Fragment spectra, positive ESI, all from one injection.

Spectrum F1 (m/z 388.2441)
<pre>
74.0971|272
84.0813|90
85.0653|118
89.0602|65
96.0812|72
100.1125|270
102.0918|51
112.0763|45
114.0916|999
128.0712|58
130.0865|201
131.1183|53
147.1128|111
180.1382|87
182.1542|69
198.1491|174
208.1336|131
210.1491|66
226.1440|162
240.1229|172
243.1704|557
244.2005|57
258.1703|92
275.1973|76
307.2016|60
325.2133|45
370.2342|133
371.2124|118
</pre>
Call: Ion C18H34N3O6+, likely [M+H]+ of C18H33N3O6; structure open. Likely class: Carboxylic acids and derivatives. Confidence 0.85. RT 2.7 min.
Peaks: 74.0971 C4H12N+; 84.0813 C5H10N+; 85.0653 C5H9O+; 89.0602 C4H9O2+; 96.0812 C6H10N+; 100.1125 C6H14N+; 102.0918 C5H12NO+; 112.0763 C6H10NO+; 114.0916 C6H12NO+; 128.0712 C6H10NO2+; 130.0865 C6H12NO2+; 131.1183 C6H15N2O+; 147.1128 C6H15N2O2+; 180.1382 C11H18NO+; 182.1542 C11H20NO+; 198.1491 C11H20NO2+ (loss of C7H14N2O4); 208.1336 C12H18NO2+ (loss of C6H16N2O4); 210.1491 C12H20NO2+ (loss of C6H14N2O4); 226.1440 C12H20NO3+ (loss of C6H14N2O3); 240.1229 C12H18NO4+ (loss of C6H16N2O2); 243.1704 C12H23N2O3+ (loss of C6H11NO3); 258.1703 C13H24NO4+ (loss of C5H10N2O2); 275.1973 C13H27N2O4+ (loss of C5H7NO2); 307.2016 C17H27N2O3+ (loss of CH7NO3); 325.2133 C17H29N2O4+ (loss of CH5NO2); 370.2342 C18H32N3O5+ (loss of H2O)

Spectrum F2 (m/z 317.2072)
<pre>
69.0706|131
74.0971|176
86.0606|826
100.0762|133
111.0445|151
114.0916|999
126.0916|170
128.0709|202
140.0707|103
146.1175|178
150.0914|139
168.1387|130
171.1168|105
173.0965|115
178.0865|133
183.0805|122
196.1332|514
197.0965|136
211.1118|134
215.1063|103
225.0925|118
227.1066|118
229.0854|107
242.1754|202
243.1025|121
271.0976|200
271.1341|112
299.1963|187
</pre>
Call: Ion formula probably C15H29N2O5+. Confidence 0.79. RT 2.8 min.
Peaks: 69.0706 C5H9+; 74.0971 C4H12N+; 86.0606 C4H8NO+; 100.0762 C5H10NO+; 111.0445 C6H7O2+; 114.0916 C6H12NO+; 126.0916 C7H12NO+ (loss of C8H17NO4); 128.0709 C6H10NO2+ (loss of C9H19NO3); 140.0707 C7H10NO2+ (loss of C8H19NO3); 146.1175 C7H16NO2+ (loss of C8H13NO3); 150.0914 C9H12NO+ (loss of C6H17NO4); 168.1387 C10H18NO+ (loss of C5H11NO4); 171.1168 C13H15+ (loss of C2H14N2O5); 173.0965 C12H13O+ (loss of C3H16N2O4); 196.1332 C11H18NO2+ (loss of C4H11NO3); 242.1754 C13H24NO3+ (loss of C2H5NO2)
Structure candidates for C15H28N2O5 [M+H]+, most likely first: methyl 6-[(6-methoxy-6-oxohexyl)carbamoylamino]hexanoate, COC(=O)CCCCCNC(=O)NCCCCCC(=O)OC, p=0.14; something else, p=0.86

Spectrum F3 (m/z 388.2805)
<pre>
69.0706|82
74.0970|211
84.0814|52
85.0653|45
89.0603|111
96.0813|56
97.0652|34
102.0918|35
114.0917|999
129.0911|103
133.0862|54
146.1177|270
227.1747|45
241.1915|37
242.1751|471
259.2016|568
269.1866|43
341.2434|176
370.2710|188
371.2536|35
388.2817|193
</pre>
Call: Ion C19H38N3O5+, likely [M+H]+ of C19H37N3O5; structure open. Confidence 0.94. RT 2.8 min.
Peaks: 69.0706 C5H9+; 74.0970 C4H12N+; 84.0814 C5H10N+; 85.0653 C5H9O+; 96.0813 C6H10N+; 114.0917 C6H12NO+; 129.0911 C7H13O2+; 146.1177 C7H16NO2+; 242.1751 C13H24NO3+ (loss of C6H14N2O2); 259.2016 C13H27N2O3+ (loss of C6H11NO2); 269.1866 C14H25N2O3+ (loss of C5H13NO2); 341.2434 C18H33N2O4+ (loss of CH5NO); 370.2710 C19H36N3O4+ (loss of H2O); 388.2817 precursor

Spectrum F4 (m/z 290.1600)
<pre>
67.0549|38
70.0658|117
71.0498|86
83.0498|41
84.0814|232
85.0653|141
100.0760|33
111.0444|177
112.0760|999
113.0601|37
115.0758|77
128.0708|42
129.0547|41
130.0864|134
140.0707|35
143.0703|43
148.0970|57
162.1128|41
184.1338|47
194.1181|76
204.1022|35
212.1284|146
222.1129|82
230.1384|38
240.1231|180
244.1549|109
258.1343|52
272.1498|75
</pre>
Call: Ion C13H24NO6+, likely [M+H]+ of C13H23NO6; structure open. Confidence 0.96. RT 2.9 min.
Peaks: 70.0658 C4H8N+; 71.0498 C4H7O+; 83.0498 C5H7O+; 84.0814 C5H10N+; 85.0653 C5H9O+; 111.0444 C6H7O2+ (loss of C7H17NO4); 112.0760 C6H10NO+ (loss of C7H14O5); 115.0758 C6H11O2+ (loss of C7H13NO4); 128.0708 C6H10NO2+ (loss of C7H14O4); 129.0547 C6H9O3+ (loss of C7H15NO3); 130.0864 C6H12NO2+ (loss of C7H12O4); 143.0703 C7H11O3+ (loss of C6H13NO3); 148.0970 C6H14NO3+ (loss of C7H10O3); 162.1128 C7H16NO3+ (loss of C6H8O3); 184.1338 C10H18NO2+ (loss of C3H6O4); 194.1181 C11H16NO2+ (loss of C2H8O4); 212.1284 C11H18NO3+ (loss of C2H6O3); 222.1129 C12H16NO3+ (loss of CH8O3); 240.1231 C12H18NO4+ (loss of CH6O2); 244.1549 C12H22NO4+ (loss of CH2O2); 258.1343 C12H20NO5+ (loss of CH4O); 272.1498 C13H22NO5+ (loss of H2O)

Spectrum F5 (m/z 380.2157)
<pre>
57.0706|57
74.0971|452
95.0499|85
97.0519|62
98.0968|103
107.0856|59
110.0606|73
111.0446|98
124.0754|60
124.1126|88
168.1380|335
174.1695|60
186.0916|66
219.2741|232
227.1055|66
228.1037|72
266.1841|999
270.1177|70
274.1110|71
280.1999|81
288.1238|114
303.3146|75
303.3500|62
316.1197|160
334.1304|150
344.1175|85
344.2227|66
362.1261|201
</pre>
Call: The ion is C17H31N3NaO5+. Another ion of the same compound would help confirm this. Confidence 0.92. RT 3.0 min.
Peaks: 57.0706 C4H9+; 74.0971 C4H12N+; 95.0499 C6H7O+; 98.0968 C6H12N+; 107.0856 C8H11+; 110.0606 C6H8NO+; 111.0446 C6H7O2+; 124.0754 C7H10NO+; 124.1126 C8H14N+; 168.1380 C10H18NO+; 186.0916 C12H12NO+ (loss of C5H19N2NaO4); 266.1841 C12H25N3NaO2+ (loss of C5H6O3); 280.1999 C13H27N3NaO2+ (loss of C4H4O3)

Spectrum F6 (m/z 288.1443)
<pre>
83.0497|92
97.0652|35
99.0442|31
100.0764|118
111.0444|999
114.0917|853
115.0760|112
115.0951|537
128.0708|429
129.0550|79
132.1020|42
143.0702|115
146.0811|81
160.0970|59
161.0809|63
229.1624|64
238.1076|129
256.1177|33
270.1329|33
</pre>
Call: Ion C13H22NO6+, likely [M+H]+ of C13H21NO6; structure open. Confidence 0.93. RT 3.1 min.
Peaks: 83.0497 C5H7O+; 100.0764 C5H10NO+ (loss of C8H12O5); 111.0444 C6H7O2+ (loss of C7H15NO4); 114.0917 C6H12NO+ (loss of C7H10O5); 115.0760 C6H11O2+ (loss of C7H11NO4); 128.0708 C6H10NO2+ (loss of C7H12O4); 129.0550 C6H9O3+ (loss of C7H13NO3); 132.1020 C6H14NO2+ (loss of C7H8O4); 143.0702 C7H11O3+ (loss of C6H11NO3); 146.0811 C6H12NO3+ (loss of C7H10O3); 160.0970 C7H14NO3+ (loss of C6H8O3); 161.0809 C7H13O4+ (loss of C6H9NO2); 238.1076 C12H16NO4+ (loss of CH6O2)

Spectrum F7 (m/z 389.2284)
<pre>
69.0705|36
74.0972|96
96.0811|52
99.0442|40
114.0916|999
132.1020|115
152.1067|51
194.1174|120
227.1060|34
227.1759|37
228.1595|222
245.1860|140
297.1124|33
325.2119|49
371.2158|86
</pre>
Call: Ion C18H33N2O7+, likely [M+H]+ of C18H32N2O7; structure open. Confidence 0.90. RT 3.2 min.
Peaks: 74.0972 C4H12N+; 96.0811 C6H10N+; 99.0442 C5H7O2+; 114.0916 C6H12NO+; 132.1020 C6H14NO2+; 152.1067 C9H14NO+; 194.1174 C11H16NO2+ (loss of C7H17NO5); 228.1595 C12H22NO3+ (loss of C6H11NO4); 245.1860 C12H25N2O3+ (loss of C6H8O4)

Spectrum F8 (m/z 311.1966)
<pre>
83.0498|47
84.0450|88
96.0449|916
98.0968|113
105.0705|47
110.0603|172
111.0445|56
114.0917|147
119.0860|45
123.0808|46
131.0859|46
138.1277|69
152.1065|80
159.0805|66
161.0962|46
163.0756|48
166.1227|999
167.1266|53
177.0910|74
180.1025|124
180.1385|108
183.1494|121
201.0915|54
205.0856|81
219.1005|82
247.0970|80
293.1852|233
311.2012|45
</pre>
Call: The ion is C16H27N2O4+. Confidence 0.91. RT 3.2 min.
Peaks: 83.0498 C5H7O+; 84.0450 C4H6NO+; 96.0449 C5H6NO+; 98.0968 C6H12N+; 105.0705 C8H9+; 110.0603 C6H8NO+; 111.0445 C6H7O2+; 114.0917 C6H12NO+ (loss of C10H15NO3); 119.0860 C9H11+ (loss of C7H16N2O4); 123.0808 C8H11O+ (loss of C8H16N2O3); 131.0859 C10H11+ (loss of C6H16N2O4); 138.1277 C9H16N+ (loss of C7H11NO4); 152.1065 C9H14NO+ (loss of C7H13NO3); 159.0805 C11H11O+ (loss of C5H16N2O3); 161.0962 C11H13O+ (loss of C5H14N2O3); 163.0756 C10H11O2+ (loss of C6H16N2O2); 166.1227 C10H16NO+ (loss of C6H11NO3); 177.0910 C11H13O2+ (loss of C5H14N2O2); 180.1025 C10H14NO2+ (loss of C6H13NO2); 180.1385 C11H18NO+ (loss of C5H9NO3); 183.1494 C10H19N2O+ (loss of C6H8O3); 201.0915 C13H13O2+ (loss of C3H14N2O2)

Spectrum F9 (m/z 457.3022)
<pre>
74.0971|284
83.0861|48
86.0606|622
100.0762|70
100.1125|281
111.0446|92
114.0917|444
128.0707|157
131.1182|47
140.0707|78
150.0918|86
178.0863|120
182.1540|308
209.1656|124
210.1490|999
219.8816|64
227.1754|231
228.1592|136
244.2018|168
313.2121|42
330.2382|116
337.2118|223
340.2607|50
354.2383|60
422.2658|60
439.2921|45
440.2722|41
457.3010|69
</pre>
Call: Ion C22H41N4O6+, likely [M+H]+ of C22H40N4O6; structure open. Confidence 0.96. RT 3.3 min.
Peaks: 74.0971 C4H12N+; 83.0861 C6H11+; 86.0606 C4H8NO+; 100.0762 C5H10NO+; 100.1125 C6H14N+; 111.0446 C6H7O2+; 114.0917 C6H12NO+; 128.0707 C6H10NO2+; 131.1182 C6H15N2O+; 140.0707 C7H10NO2+; 150.0918 C9H12NO+; 178.0863 C10H12NO2+; 182.1540 C11H20NO+; 209.1656 C12H21N2O+; 210.1490 C12H20NO2+; 227.1754 C12H23N2O2+; 244.2018 C12H26N3O2+; 313.2121 C16H29N2O4+ (loss of C6H12N2O2); 340.2607 C18H34N3O3+ (loss of C4H7NO3); 422.2658 C22H36N3O5+ (loss of H2O + NH3); 439.2921 C22H39N4O5+ (loss of H2O); 457.3010 precursor
Structure candidates for C22H40N4O6 [M+H]+, most likely first: NC(=O)CCCCC(=O)NCCCCCCNC(=O)CCCCC(=O)NCCCC(=O)O (in silico), p=0.16; something else, p=0.84

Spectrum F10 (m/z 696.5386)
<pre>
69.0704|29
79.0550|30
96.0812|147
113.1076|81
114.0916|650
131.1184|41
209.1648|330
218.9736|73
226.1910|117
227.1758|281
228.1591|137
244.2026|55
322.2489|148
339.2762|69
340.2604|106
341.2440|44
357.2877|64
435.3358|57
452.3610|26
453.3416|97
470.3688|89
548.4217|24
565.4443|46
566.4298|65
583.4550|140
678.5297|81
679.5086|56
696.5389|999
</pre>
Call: Ion C36H70N7O6+, likely [M+H]+ of C36H69N7O6; structure open. Confidence 0.92. RT 3.4 min.
Peaks: 69.0704 C5H9+; 79.0550 C6H7+; 96.0812 C6H10N+; 113.1076 C6H13N2+; 114.0916 C6H12NO+; 131.1184 C6H15N2O+; 209.1648 C12H21N2O+; 227.1758 C12H23N2O2+; 244.2026 C12H26N3O2+; 322.2489 C18H32N3O2+; 339.2762 C18H35N4O2+; 340.2604 C18H34N3O3+; 341.2440 C18H33N2O4+; 357.2877 C18H37N4O3+; 453.3416 C19H45N6O6+; 470.3688 C19H48N7O6+; 565.4443 C30H57N6O4+ (loss of C6H13NO2); 566.4298 C30H56N5O5+ (loss of C6H14N2O); 583.4550 C30H59N6O5+ (loss of C6H11NO); 678.5297 C36H68N7O5+ (loss of H2O); 696.5389 precursor
Structure candidates, most likely first: NCCCCCC(=O)NCCCCCC(=O)NCCCCCC(=O)NCCCCCC(=O)NCCCCCC(=O)NCCCCCC(N)=O as [M+H]+ (in silico), p=0.19; O=C1CCCCCNC(=O)CCCCCNC(=O)CCCCCNC(=O)CCCCCNC(=O)CCCCCNC(=O)CCCCCN1 as [M+NH4]+, p=0.03; something else, p=0.78

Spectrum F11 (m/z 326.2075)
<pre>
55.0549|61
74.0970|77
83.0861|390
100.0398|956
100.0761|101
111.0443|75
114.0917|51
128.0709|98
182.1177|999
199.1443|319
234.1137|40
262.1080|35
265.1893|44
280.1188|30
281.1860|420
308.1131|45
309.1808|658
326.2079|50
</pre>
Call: The ion is C16H28N3O4+. Confidence 0.98. RT 3.4 min.
Peaks: 55.0549 C4H7+; 74.0970 C4H12N+; 83.0861 C6H11+; 100.0398 C4H6NO2+; 100.0761 C5H10NO+; 111.0443 C6H7O2+; 114.0917 C6H12NO+; 128.0709 C6H10NO2+ (loss of C10H18N2O2); 182.1177 C10H16NO2+ (loss of C6H12N2O2); 199.1443 C10H19N2O2+ (loss of C6H9NO2); 281.1860 C15H25N2O3+ (loss of CH3NO); 309.1808 C16H25N2O4+ (loss of NH3); 326.2079 precursor

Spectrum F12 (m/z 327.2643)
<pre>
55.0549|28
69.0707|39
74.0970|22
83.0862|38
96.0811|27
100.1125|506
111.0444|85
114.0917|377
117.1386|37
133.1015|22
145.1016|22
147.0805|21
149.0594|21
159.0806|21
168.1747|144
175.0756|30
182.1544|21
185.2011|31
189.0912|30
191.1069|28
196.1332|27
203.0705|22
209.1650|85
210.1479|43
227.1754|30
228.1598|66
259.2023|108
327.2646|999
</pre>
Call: Ion C18H35N2O3+, likely [M+H]+ of C18H34N2O3; structure open. Confidence 0.93. RT 3.4 min.
Peaks: 55.0549 C4H7+; 69.0707 C5H9+; 74.0970 C4H12N+; 83.0862 C6H11+; 96.0811 C6H10N+; 100.1125 C6H14N+; 111.0444 C6H7O2+; 114.0917 C6H12NO+; 117.1386 C6H17N2+; 133.1015 C10H13+ (loss of C8H22N2O3); 145.1016 C11H13+ (loss of C7H22N2O3); 147.0805 C10H11O+ (loss of C8H24N2O2); 149.0594 C9H9O2+ (loss of C9H26N2O); 159.0806 C11H11O+ (loss of C7H24N2O2); 168.1747 C11H22N+ (loss of C7H13NO3); 175.0756 C11H11O2+ (loss of C7H24N2O); 182.1544 C11H20NO+ (loss of C7H15NO2); 185.2011 C11H25N2+ (loss of C7H10O3); 196.1332 C11H18NO2+ (loss of C7H17NO); 209.1650 C12H21N2O+ (loss of C6H14O2); 227.1754 C12H23N2O2+ (loss of C6H12O); 228.1598 C12H22NO3+ (loss of C6H13N); 259.2023 C13H27N2O3+ (loss of C5H8); 327.2646 precursor

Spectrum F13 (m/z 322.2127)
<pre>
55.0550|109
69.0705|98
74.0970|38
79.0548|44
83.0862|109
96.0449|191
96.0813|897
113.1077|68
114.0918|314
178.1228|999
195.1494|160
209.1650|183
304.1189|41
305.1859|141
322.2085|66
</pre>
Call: Ion formula probably C17H28N3O3+. Confidence 0.88. RT 3.5 min.
Peaks: 55.0550 C4H7+; 69.0705 C5H9+; 79.0548 C6H7+; 83.0862 C6H11+; 96.0449 C5H6NO+; 96.0813 C6H10N+; 113.1077 C6H13N2+; 114.0918 C6H12NO+; 178.1228 C11H16NO+ (loss of C6H12N2O2); 195.1494 C11H19N2O+ (loss of C6H9NO2); 209.1650 C12H21N2O+ (loss of C5H7NO2); 305.1859 C17H25N2O3+ (loss of NH3)

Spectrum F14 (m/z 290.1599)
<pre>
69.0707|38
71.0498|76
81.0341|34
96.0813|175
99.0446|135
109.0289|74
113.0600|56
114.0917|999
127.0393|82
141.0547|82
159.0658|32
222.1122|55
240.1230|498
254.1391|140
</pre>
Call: Ion C13H24NO6+, likely [M+H]+ of C13H23NO6; structure open. Confidence 0.92. RT 3.5 min.
Peaks: 71.0498 C4H7O+; 96.0813 C6H10N+ (loss of C7H14O6); 99.0446 C5H7O2+ (loss of C8H17NO4); 109.0289 C6H5O2+ (loss of C7H19NO4); 113.0600 C6H9O2+ (loss of C7H15NO4); 114.0917 C6H12NO+ (loss of C7H12O5); 127.0393 C6H7O3+ (loss of C7H17NO3); 141.0547 C7H9O3+ (loss of C6H15NO3); 222.1122 C12H16NO3+ (loss of CH8O3); 240.1230 C12H18NO4+ (loss of CH6O2); 254.1391 C13H20NO4+ (loss of 2 H2O)

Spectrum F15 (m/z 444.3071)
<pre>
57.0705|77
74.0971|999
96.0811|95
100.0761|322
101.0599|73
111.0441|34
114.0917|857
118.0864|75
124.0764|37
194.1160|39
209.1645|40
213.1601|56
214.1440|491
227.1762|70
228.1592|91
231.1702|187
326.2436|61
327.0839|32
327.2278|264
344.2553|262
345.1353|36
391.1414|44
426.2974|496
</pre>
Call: Ion C22H42N3O6+, likely [M+H]+ of C22H41N3O6; structure open. Confidence 0.96. RT 3.5 min.
Peaks: 57.0705 C4H9+; 74.0971 C4H12N+; 96.0811 C6H10N+; 100.0761 C5H10NO+; 101.0599 C5H9O2+; 114.0917 C6H12NO+; 118.0864 C5H12NO2+; 209.1645 C12H21N2O+; 213.1601 C11H21N2O2+; 214.1440 C11H20NO3+; 227.1762 C12H23N2O2+; 228.1592 C12H22NO3+; 231.1702 C11H23N2O3+; 327.2278 C17H31N2O4+ (loss of C5H11NO2); 344.2553 C17H34N3O4+ (loss of C5H8O2); 426.2974 C22H40N3O5+ (loss of H2O)

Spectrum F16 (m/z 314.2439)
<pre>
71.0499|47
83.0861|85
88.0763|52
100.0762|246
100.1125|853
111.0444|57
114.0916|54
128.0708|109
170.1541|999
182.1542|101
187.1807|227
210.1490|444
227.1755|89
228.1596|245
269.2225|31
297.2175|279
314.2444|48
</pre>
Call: Ion C16H32N3O3+, likely [M+H]+ of C16H31N3O3; structure open. Confidence 0.92. RT 3.6 min.
Peaks: 71.0499 C4H7O+; 83.0861 C6H11+; 88.0763 C4H10NO+; 100.0762 C5H10NO+; 100.1125 C6H14N+; 111.0444 C6H7O2+; 114.0916 C6H12NO+; 128.0708 C6H10NO2+ (loss of C10H22N2O); 170.1541 C10H20NO+ (loss of C6H12N2O2); 182.1542 C11H20NO+ (loss of C5H12N2O2); 187.1807 C10H23N2O+ (loss of C6H9NO2); 210.1490 C12H20NO2+ (loss of C4H12N2O); 227.1755 C12H23N2O2+ (loss of C4H9NO); 228.1596 C12H22NO3+ (loss of C4H10N2); 297.2175 C16H29N2O3+ (loss of NH3); 314.2444 precursor

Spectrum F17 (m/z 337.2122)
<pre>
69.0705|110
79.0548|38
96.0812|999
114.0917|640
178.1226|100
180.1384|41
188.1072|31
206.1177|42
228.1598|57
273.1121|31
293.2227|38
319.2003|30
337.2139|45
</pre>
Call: Ion C18H29N2O4+, likely [M+H]+ of C18H28N2O4; structure open. Confidence 0.83. RT 3.7 min.
Peaks: 69.0705 C5H9+; 96.0812 C6H10N+; 114.0917 C6H12NO+; 178.1226 C11H16NO+ (loss of C7H13NO3); 180.1384 C11H18NO+ (loss of C7H11NO3); 206.1177 C12H16NO2+ (loss of C6H13NO2); 228.1598 C12H22NO3+ (loss of C6H7NO); 337.2139 precursor

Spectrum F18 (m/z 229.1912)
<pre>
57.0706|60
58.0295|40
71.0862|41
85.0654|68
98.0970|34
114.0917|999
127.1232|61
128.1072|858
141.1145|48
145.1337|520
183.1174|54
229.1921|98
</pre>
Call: Ion C12H25N2O2+, likely [M+H]+ of C12H24N2O2; structure open. Confidence 0.99. RT 3.7 min.
Peaks: 57.0706 C4H9+ (loss of C8H16N2O2); 58.0295 C2H4NO+ (loss of C10H21NO); 71.0862 C5H11+ (loss of C7H14N2O2); 85.0654 C5H9O+ (loss of C7H16N2O); 114.0917 C6H12NO+ (loss of C6H13NO); 127.1232 C7H15N2+ (loss of C5H10O2); 128.1072 C7H14NO+ (loss of C5H11NO); 145.1337 C7H17N2O+ (loss of C5H8O); 229.1921 precursor

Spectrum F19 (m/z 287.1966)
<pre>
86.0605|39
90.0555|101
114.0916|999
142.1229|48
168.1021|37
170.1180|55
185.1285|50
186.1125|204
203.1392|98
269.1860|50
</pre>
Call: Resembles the [M+H]+ spectrum of a known compound (CCCCC(=O)NCCCCCC(=O)O, m/z 216.1594); the precursor differs by +C3H5NO. Ion C14H27N2O4+, neutral C14H26N2O4. The formula is firmer than the structure. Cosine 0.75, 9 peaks. RT 3.7 min.
Peaks: 114.0916 C6H12NO+ (loss of C8H15NO3); 168.1021 C9H14NO2+ (loss of C5H13NO2); 185.1285 C9H17N2O2+ (loss of C5H10O2); 203.1392 C9H19N2O3+ (loss of C5H8O)

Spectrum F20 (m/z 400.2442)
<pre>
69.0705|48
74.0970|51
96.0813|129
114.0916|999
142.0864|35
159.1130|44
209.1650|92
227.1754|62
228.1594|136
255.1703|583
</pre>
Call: Ion formula probably C19H34N3O6+. Another ion of the same compound would help confirm this. Confidence 0.90. RT 3.8 min.
Peaks: 69.0705 C5H9+; 74.0970 C4H12N+; 96.0813 C6H10N+; 114.0916 C6H12NO+; 159.1130 C7H15N2O2+; 209.1650 C12H21N2O+ (loss of C7H13NO5); 227.1754 C12H23N2O2+ (loss of C7H11NO4); 228.1594 C12H22NO3+ (loss of C7H12N2O3); 255.1703 C13H23N2O3+ (loss of C6H11NO3)

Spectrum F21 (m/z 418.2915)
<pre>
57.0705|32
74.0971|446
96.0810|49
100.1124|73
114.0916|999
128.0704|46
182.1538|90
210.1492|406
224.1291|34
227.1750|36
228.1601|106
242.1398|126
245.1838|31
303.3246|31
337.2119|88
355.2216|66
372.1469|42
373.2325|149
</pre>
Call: The ion is C20H40N3O6+. Another ion of the same compound would help confirm this. Confidence 0.92. RT 3.8 min.
Peaks: 74.0971 C4H12N+; 96.0810 C6H10N+; 100.1124 C6H14N+; 114.0916 C6H12NO+; 128.0704 C6H10NO2+; 182.1538 C11H20NO+; 210.1492 C12H20NO2+; 228.1601 C12H22NO3+ (loss of C8H18N2O3); 242.1398 C12H20NO4+ (loss of C8H20N2O2)

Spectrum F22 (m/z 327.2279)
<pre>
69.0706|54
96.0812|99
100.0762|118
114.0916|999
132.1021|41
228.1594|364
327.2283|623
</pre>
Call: Ion formula probably C17H31N2O4+. Confidence 0.58. RT 3.9 min.
Peaks: 69.0706 C5H9+; 96.0812 C6H10N+; 100.0762 C5H10NO+; 114.0916 C6H12NO+; 132.1021 C6H14NO2+ (loss of C11H17NO2); 228.1594 C12H22NO3+ (loss of C5H9NO); 327.2283 precursor

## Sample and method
Source given for the study: environmental samples
Mass spectrometer: Q Exactive HF
Preparation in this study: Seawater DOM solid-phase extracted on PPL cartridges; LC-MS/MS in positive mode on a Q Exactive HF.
This injection: extract: PPL solid-phase extraction; method: LC-MS/MS positive mode, Q Exactive HF; material: seawater dissolved organic matter; setting: incubation experiment E1
Dataset: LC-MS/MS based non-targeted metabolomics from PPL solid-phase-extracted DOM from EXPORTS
Tags: DOM, LC-MS/MS
